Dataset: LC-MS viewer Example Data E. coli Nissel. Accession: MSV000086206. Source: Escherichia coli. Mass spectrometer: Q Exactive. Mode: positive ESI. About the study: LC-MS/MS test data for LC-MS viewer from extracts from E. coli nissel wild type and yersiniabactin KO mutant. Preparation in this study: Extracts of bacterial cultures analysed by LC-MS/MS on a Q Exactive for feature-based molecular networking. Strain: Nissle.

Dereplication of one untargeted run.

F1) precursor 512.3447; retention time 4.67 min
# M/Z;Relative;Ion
169.1335;999;C9H17N2O+
197.1284;754;C10H17N2O2+
328.2232;702;C16H30N3O4+
183.1491;557;C10H19N2O+
86.0965;538;C5H12N+
211.1439;406;C11H19N2O2+
169.0972;405;C8H13N2O2+
512.3453;327;C25H46N5O6+ precursor
282.1819;285;C14H24N3O3+
286.1763;270;C13H24N3O4+
Ion C25H46N5O6+, likely [M+H]+ of C25H45N5O6; structure open. Likely class: Polypeptides.

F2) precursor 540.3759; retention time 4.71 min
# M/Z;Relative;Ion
197.1284;999;C10H17N2O2+
169.1335;799;C9H17N2O+
314.2074;297;C15H28N3O4+
86.0965;291;C5H12N+
296.1970;267;C15H26N3O3+
540.3752;230;C27H50N5O6+ precursor
211.1442;224;C11H19N2O2+
310.2125;208;C16H28N3O3+
183.1491;169;C10H19N2O+
409.2810;163;C21H37N4O4+
Ion C27H50N5O6+, likely [M+H]+ of C27H49N5O6; structure open. Likely class: Polypeptides.

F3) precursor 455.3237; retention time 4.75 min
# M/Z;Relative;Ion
183.1491;999;C10H19N2O+
211.1440;612;C11H19N2O2+
86.0965;500;C5H12N+
245.1858;180;C12H25N2O3+
455.3222;155;C23H43N4O5+ precursor
324.2279;151;C17H30N3O3+
342.2391;101;C17H32N3O4+
199.1806;67;C11H23N2O+
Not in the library, but it fragments like diprotin A (CCC(C)C(N)C(=O)N1CCCC1C(=O)NC(C(=O)O)C(C)CC) offset by +113.0841 = +C6H11NO. That gives C23H42N4O5 ([M+H]+). The scaffold is a hypothesis.

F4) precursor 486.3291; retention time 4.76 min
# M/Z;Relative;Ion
86.0965;999;C5H12N+
242.1499;325;C11H20N3O3+
327.2388;109;C16H31N4O3+
245.1853;97;C12H25N2O3+
355.2334;75;C17H31N4O4+
199.1808;50;C11H23N2O+
197.1283;47;C10H17N2O2+
143.1180;47;C7H15N2O+
185.1284;42;C9H17N2O2+
157.1336;41;C8H17N2O+
Ion C23H44N5O6+, likely [M+H]+ of C23H43N5O6; structure open.

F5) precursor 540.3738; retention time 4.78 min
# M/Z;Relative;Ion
211.1441;999;C11H19N2O2+
183.1492;886;C10H19N2O+
197.1284;580;C10H17N2O2+
310.2127;574;C16H28N3O3+
86.0965;543;C5H12N+
540.3737;503;C27H50N5O6+ precursor
169.1337;433;C9H17N2O+
120.0808;230;C8H10N+
423.2949;201;C22H39N4O4+
324.2282;192;C17H30N3O3+
Ion C27H50N5O6+, likely [M+H]+ of C27H49N5O6; structure open. Likely class: Polypeptides.

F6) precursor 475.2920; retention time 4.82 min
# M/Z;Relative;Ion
120.0807;999;C8H10N+
217.1336;935;C13H17N2O+
183.1491;792;C10H19N2O+
211.1439;765;C11H19N2O2+
475.2915;682;C25H39N4O5+ precursor
245.1284;611;C14H17N2O2+
362.2072;568;C19H28N3O4+
86.0965;491;C5H12N+
265.1545;481;C14H21N2O3+
169.1335;301;C9H17N2O+
Ion C25H39N4O5+, likely [M+H]+ of C25H38N4O5; structure open. Likely class: Polypeptides.
Structure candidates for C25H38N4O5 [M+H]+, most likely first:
- CC(C)CC(N)C(=O)N1CCCC1C(=O)NC(Cc1ccccc1)C(=O)NC(C(=O)O)C(C)C (in silico), p=0.09
- CCC(C)C(N)C(=O)N1CCCC1C(=O)NC(Cc1ccccc1)C(=O)NC(C(=O)O)C(C)C (in silico), p=0.07
- none of these, p=0.84

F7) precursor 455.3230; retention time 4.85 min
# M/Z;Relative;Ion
183.1492;999;C10H19N2O+
211.1441;841;C11H19N2O2+
342.2388;537;C17H32N3O4+
86.0965;532;C5H12N+
455.3228;398;C23H43N4O5+ precursor
245.1860;184;C12H25N2O3+
324.2278;125;C17H30N3O3+
98.0600;53;C5H8NO+
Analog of diprotin A (CCC(C)C(N)C(=O)N1CCCC1C(=O)NC(C(=O)O)C(C)CC); mass difference +113.0841, +C6H11NO. Likely C23H42N4O5, observed as [M+H]+. Most simply a leucine or isoleucine residue added, position undetermined. The scaffold is a hypothesis.

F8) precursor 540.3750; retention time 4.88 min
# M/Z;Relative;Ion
197.1283;999;C10H17N2O2+
211.1440;897;C11H19N2O2+
169.1335;847;C9H17N2O+
229.1549;805;C11H21N2O3+
310.2125;652;C16H28N3O3+
183.1492;615;C10H19N2O+
540.3760;577;C27H50N5O6+ precursor
86.0965;437;C5H12N+
296.1967;351;C15H26N3O3+
409.2812;341;C21H37N4O4+
Ion C27H50N5O6+, likely [M+H]+ of C27H49N5O6; structure open. Likely class: Polypeptides.

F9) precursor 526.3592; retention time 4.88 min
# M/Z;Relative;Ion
169.0972;999;C8H13N2O2+
282.1812;742;C14H24N3O3+
86.0965;513;C5H12N+
526.3595;457;C26H48N5O6+ precursor
211.1441;424;C11H19N2O2+
141.1022;403;C7H13N2O+
413.2758;347;C20H37N4O5+
183.1492;281;C10H19N2O+
395.2654;209;C20H35N4O4+
367.2706;205;C19H35N4O3+
Ion C26H48N5O6+, likely [M+H]+ of C26H47N5O6; structure open. Likely class: Polypeptides.
Structure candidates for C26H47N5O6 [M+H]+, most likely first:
- CC(C)CC(N)C(=O)N1CCCC1C(=O)NC(C)C(=O)NC(CC(C)C)C(=O)NC(CC(C)C)C(=O)O, p=0.13
- none of these, p=0.87

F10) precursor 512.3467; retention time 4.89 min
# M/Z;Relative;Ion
155.0815;999;C7H11N2O2+
268.1656;789;C13H22N3O3+
512.3447;642;C25H46N5O6+ precursor
86.0965;618;C5H12N+
399.2603;456;C19H35N4O5+
353.2544;353;C18H33N4O3+
183.1490;303;C10H19N2O+
381.2498;273;C19H33N4O4+
211.1439;209;C11H19N2O2+
143.1179;187;C7H15N2O+
Ion C25H46N5O6+, likely [M+H]+ of C25H45N5O6; structure open.

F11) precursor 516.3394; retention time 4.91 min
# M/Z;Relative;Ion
201.1234;999;C9H17N2O3+
272.1606;943;C12H22N3O4+
173.1286;884;C8H17N2O2+
86.0965;882;C5H12N+
159.0918;373;C10H11N2+
157.1334;310;C8H17N2O+
287.1389;274;
185.1287;248;C9H17N2O2+
245.1860;234;C12H25N2O3+
304.1654;209;
Ion C24H46N5O7+, likely [M+H]+ of C24H45N5O7; structure open. Likely class: Carboxylic acids and derivatives.

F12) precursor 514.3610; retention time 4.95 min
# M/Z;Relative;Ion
86.0965;999;C5H12N+
270.1811;306;C13H24N3O3+
245.1859;147;C12H25N2O3+
171.1129;135;C8H15N2O2+
185.1648;125;C10H21N2O+
284.1971;111;C14H26N3O3+
211.1442;99;C11H19N2O2+
383.2643;99;C19H35N4O4+
183.1490;95;C10H19N2O+
355.2698;94;C18H35N4O3+
Ion C25H48N5O6+, likely [M+H]+ of C25H47N5O6; structure open.

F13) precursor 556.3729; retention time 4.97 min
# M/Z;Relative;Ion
183.1492;999;C10H19N2O+
86.0965;660;C5H12N+
211.1441;659;C11H19N2O2+
312.1919;561;C15H26N3O4+
187.1442;480;C9H19N2O2+
556.3759;444;C27H50N5O7+ precursor
215.1393;375;C10H19N2O3+
425.2744;249;C21H37N4O5+
294.1810;216;C15H24N3O3+
199.1076;157;C9H15N2O3+
Ion C27H50N5O7+, likely [M+H]+ of C27H49N5O7; structure open. Likely class: Polypeptides.

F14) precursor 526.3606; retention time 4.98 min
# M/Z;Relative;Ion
86.0965;999;C5H12N+
169.0972;994;C8H13N2O2+
282.1812;780;C14H24N3O3+
183.1492;527;C10H19N2O+
141.1022;521;C7H13N2O+
211.1444;520;C11H19N2O2+
526.3596;419;C26H48N5O6+ precursor
395.2660;351;C20H35N4O4+
367.2712;272;C19H35N4O3+
199.1802;205;C11H23N2O+
Ion C26H48N5O6+, likely [M+H]+ of C26H47N5O6; structure open. Likely class: Polypeptides.
Structure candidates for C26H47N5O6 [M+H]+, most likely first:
- CC(C)CC(N)C(=O)N1CCCC1C(=O)NC(C)C(=O)NC(CC(C)C)C(=O)NC(CC(C)C)C(=O)O, p=0.13
- none of these, p=0.87

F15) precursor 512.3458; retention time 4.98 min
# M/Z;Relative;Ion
155.0814;999;C7H11N2O2+
268.1656;764;C13H22N3O3+
86.0965;611;C5H12N+
512.3447;543;C25H46N5O6+ precursor
353.2545;292;C18H33N4O3+
381.2491;279;C19H33N4O4+
183.1492;270;C10H19N2O+
399.2592;232;C19H35N4O5+
229.1550;165;C11H21N2O3+
211.1445;147;C11H19N2O2+
Ion C25H46N5O6+, likely [M+H]+ of C25H45N5O6; structure open.

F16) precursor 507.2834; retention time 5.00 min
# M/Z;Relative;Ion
120.0808;999;C8H10N+
86.0965;980;C5H12N+
279.1702;427;C15H23N2O3+
201.1231;385;C9H17N2O3+
229.1183;294;C10H17N2O4+
263.1393;219;C14H19N2O3+
235.1081;127;C12H15N2O3+
104.0528;96;
217.1339;73;C13H17N2O+
314.9949;69;
Ion C25H39N4O7+, likely [M+H]+ of C25H38N4O7; structure open. Likely class: Polypeptides.

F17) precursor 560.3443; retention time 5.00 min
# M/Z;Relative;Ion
217.1337;999;C13H17N2O+
245.1285;884;C14H17N2O2+
358.2127;628;C20H28N3O3+
120.0808;609;C8H10N+
560.3444;520;C29H46N5O6+ precursor
211.1442;516;C11H19N2O2+
86.0965;491;C5H12N+
183.1492;375;C10H19N2O+
447.2601;289;C23H35N4O5+
233.1650;269;C14H21N2O+
Ion C29H46N5O6+, likely [M+H]+ of C29H45N5O6; structure open. Likely class: Polypeptides.

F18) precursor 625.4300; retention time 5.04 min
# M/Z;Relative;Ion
169.0971;999;C8H13N2O2+
413.2755;604;C20H37N4O5+
86.0965;401;C5H12N+
141.1022;373;C7H13N2O+
282.1811;355;C14H24N3O3+
245.1861;226;C12H25N2O3+
185.1645;103;C10H21N2O+
213.1594;79;C11H21N2O2+
157.1336;77;C8H17N2O+
185.1282;65;C9H17N2O2+
Ion C31H57N6O7+, likely [M+H]+ of C31H56N6O7; structure open.

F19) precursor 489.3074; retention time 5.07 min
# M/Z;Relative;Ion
183.1492;999;C10H19N2O+
211.1441;754;C11H19N2O2+
86.0965;612;C5H12N+
489.3065;323;C26H41N4O5+ precursor
120.0807;257;C8H10N+
376.2232;256;C20H30N3O4+
279.1702;179;C15H23N2O3+
245.1285;83;C14H17N2O2+
324.2291;83;C17H30N3O3+
217.1340;59;C13H17N2O+
Ion C26H41N4O5+, likely [M+H]+ of C26H40N4O5; structure open. Likely class: Polypeptides.

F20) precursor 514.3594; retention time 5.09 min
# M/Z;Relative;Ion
86.0965;999;C5H12N+
159.0917;267;C10H11N2+
284.1403;227;
284.1965;198;C14H26N3O3+
301.1540;194;
169.1336;175;C9H17N2O+
270.1813;173;C13H24N3O3+
415.2346;169;
197.1283;140;C10H17N2O2+
256.1448;127;C15H18N3O+
Ion C25H48N5O6+, likely [M+H]+ of C25H47N5O6; structure open.

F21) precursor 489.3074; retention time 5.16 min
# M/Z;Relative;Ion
183.1492;999;C10H19N2O+
86.0965;753;C5H12N+
211.1441;696;C11H19N2O2+
489.3074;390;C26H41N4O5+ precursor
120.0808;271;C8H10N+
217.1347;262;C13H17N2O+
376.2232;216;C20H30N3O4+
245.1305;204;
279.1706;189;C15H23N2O3+
159.0919;130;C10H11N2+
Ion C26H41N4O5+, likely [M+H]+ of C26H40N4O5; structure open. Likely class: Polypeptides.

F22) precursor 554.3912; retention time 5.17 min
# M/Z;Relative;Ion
211.1442;999;C11H19N2O2+
183.1492;864;C10H19N2O+
86.0965;838;C5H12N+
197.1284;722;C10H17N2O2+
310.2126;685;C16H28N3O3+
554.3905;583;C28H52N5O6+ precursor
169.1335;552;C9H17N2O+
229.1549;385;C11H21N2O3+
423.2967;299;C22H39N4O4+
324.2282;265;C17H30N3O3+
Ion C28H52N5O6+, likely [M+H]+ of C28H51N5O6; structure open. Likely class: Polypeptides.

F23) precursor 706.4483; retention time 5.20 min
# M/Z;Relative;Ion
706.4477;999;C33H61N7NaO8+ precursor
480.2788;194;
593.3622;191;C27H50N6NaO7+
381.2109;142;
434.2741;84;
547.3578;63;
335.2059;50;
228.1350;41;
200.1392;28;C9H18N3O2+
86.0964;27;C5H12N+
Ion C33H61N7NaO8+, likely [M+Na]+ of C33H61N7O8; structure open. Likely class: Carboxylic acids and derivatives. This ion alone may not settle the call.

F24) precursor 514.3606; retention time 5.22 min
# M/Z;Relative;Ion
86.0965;999;C5H12N+
284.1969;297;C14H26N3O3+
171.1128;152;C8H15N2O2+
143.1179;152;C7H15N2O+
270.1814;143;C13H24N3O3+
199.1805;94;C11H23N2O+
227.1756;85;C12H23N2O2+
231.1703;72;C11H23N2O3+
239.1753;58;C13H23N2O2+
245.1857;49;C12H25N2O3+
Ion C25H48N5O6+, likely [M+H]+ of C25H47N5O6; structure open.

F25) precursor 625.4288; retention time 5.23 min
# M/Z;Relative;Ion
86.0966;999;C5H12N+
169.0973;741;C8H13N2O2+
282.1812;629;C14H24N3O3+
183.1490;573;C10H19N2O+
211.1445;557;C11H19N2O2+
141.1024;501;C7H13N2O+
395.2663;426;C20H35N4O4+
324.2280;307;C17H30N3O3+
508.3480;246;C26H46N5O5+
199.1805;244;C11H23N2O+
Ion C31H57N6O7+, likely [M+H]+ of C31H56N6O7; structure open. Likely class: Polypeptides.

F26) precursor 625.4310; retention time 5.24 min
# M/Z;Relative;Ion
86.0966;999;C5H12N+
169.0973;629;C8H13N2O2+
282.1812;618;C14H24N3O3+
211.1439;538;C11H19N2O2+
183.1487;508;C10H19N2O+
395.2647;314;C20H35N4O4+
141.1021;297;C7H13N2O+
625.4264;233;C31H57N6O7+ precursor
324.2286;231;C17H30N3O3+
367.2715;175;C19H35N4O3+
Ion C31H57N6O7+, likely [M+H]+ of C31H56N6O7; structure open. Likely class: Polypeptides.

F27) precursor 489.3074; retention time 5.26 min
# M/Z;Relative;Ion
183.1492;999;C10H19N2O+
217.1337;959;C13H17N2O+
120.0808;918;C8H10N+
489.3066;784;C26H41N4O5+ precursor
245.1286;772;C14H17N2O2+
211.1441;759;C11H19N2O2+
86.0965;693;C5H12N+
376.2232;607;C20H30N3O4+
279.1705;436;C15H23N2O3+
358.2126;274;C20H28N3O3+
Ion C26H41N4O5+, likely [M+H]+ of C26H40N4O5; structure open. Likely class: Polypeptides.

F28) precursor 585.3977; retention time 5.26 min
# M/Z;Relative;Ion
86.0965;999;C5H12N+
228.1345;326;C10H18N3O3+
199.1806;239;C11H23N2O+
341.2184;210;C16H29N4O4+
313.2231;162;C15H29N4O3+
227.1755;113;C12H23N2O2+
426.3065;107;C21H40N5O4+
454.3027;103;C22H40N5O5+
585.4016;65;C28H53N6O7+ precursor
143.1179;62;C7H15N2O+
Ion C28H53N6O7+, likely [M+H]+ of C28H52N6O7; structure open.

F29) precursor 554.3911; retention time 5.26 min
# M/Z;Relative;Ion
211.1441;999;C11H19N2O2+
183.1492;789;C10H19N2O+
86.0965;640;C5H12N+
197.1284;560;C10H17N2O2+
554.3914;501;C28H52N5O6+ precursor
324.2281;490;C17H30N3O3+
310.2125;434;C16H28N3O3+
169.1335;398;C9H17N2O+
423.2968;255;C22H39N4O4+
395.3023;170;C21H39N4O3+
Ion C28H52N5O6+, likely [M+H]+ of C28H51N5O6; structure open. Likely class: Polypeptides.

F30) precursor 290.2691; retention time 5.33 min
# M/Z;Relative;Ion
290.2690;999;C16H36NO3+ precursor
272.2585;416;C16H34NO2+
118.0862;109;C5H12NO2+
106.0863;70;C4H12NO2+
88.0758;39;C4H10NO+
83.0857;30;C6H11+
97.1014;23;C7H13+
254.2479;23;C16H32NO+
Ion C16H36NO3+, likely [M+H]+ of C16H35NO3; structure open. Likely class: Organonitrogen compounds.
